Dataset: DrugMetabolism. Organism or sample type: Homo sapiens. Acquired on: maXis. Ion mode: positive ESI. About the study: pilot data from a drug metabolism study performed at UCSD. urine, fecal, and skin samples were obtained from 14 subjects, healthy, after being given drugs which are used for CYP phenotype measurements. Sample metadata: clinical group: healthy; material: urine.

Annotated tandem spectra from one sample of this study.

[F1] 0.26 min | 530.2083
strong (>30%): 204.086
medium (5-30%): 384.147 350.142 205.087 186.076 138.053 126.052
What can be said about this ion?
Ion C20H36NO15+, likely [M+H]+ of C20H35NO15; structure open. Class: Organooxygen compounds.
Possible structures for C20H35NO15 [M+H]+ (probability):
- Glycan A-Trisaccharide, CC(=O)NC1C(OC2C(O)C(CO)OC(O)C2OC2OC(C)C(O)C(O)C2O)OC(CO)C(O)C1O 6%
- globo-H, CC(=O)NC1C(O)OC(CO)C(O)C1OC1OC(CO)C(O)C(O)C1OC1OC(C)C(O)C(O)C1O 5%
- alpha-Fucp-(1->3)-GlcpNAc-(1->2)-Manp, CC(=O)NC1C(OC2C(O)OC(CO)C(O)C2O)OC(CO)C(O)C1OC1OC(C)C(O)C(O)C1O 5%
- not listed 84%
Peak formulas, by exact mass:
- 138.053: C7H8NO2+
- 186.076: C8H12NO4+
- 204.086: C8H14NO5+
- 350.142: C14H24NO9+
- 384.147: C14H26NO11+

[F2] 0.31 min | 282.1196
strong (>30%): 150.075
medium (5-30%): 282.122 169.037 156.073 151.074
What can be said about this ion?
Composition C11H16N5O4+; not identified further. Class: Purine nucleosides.

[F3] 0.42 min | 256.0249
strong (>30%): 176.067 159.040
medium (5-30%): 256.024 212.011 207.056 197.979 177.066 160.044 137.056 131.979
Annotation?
Ion C8H11NNaO5S+, likely [M+Na]+ of C8H11NO5S; structure open. Class: Organic sulfuric acids and derivatives. This ion alone may not settle the call.
Peak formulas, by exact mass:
- 137.056: C6H10NaO2+
- 159.040: C8H8NaO2+ (loss of H3NO3S)
- 176.067: C8H11NNaO2+ (loss of SO3)
- 256.024: precursor

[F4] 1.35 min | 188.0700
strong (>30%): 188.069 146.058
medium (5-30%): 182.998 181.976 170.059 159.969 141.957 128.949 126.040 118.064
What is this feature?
Composition C11H10NO2+; not identified further.
Peak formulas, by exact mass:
- 118.064: C8H8N+ (loss of C3H2O2)
- 146.058: C9H8NO+ (loss of C2H2O)
- 170.059: C11H8NO+ (loss of H2O)
- 188.069: precursor

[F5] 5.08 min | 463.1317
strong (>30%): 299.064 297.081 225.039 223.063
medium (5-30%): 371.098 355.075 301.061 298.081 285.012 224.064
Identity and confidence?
Composition C23H22F3N2O3S+; not identified further.
Peak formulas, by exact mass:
- 298.081: C18H11F3N+
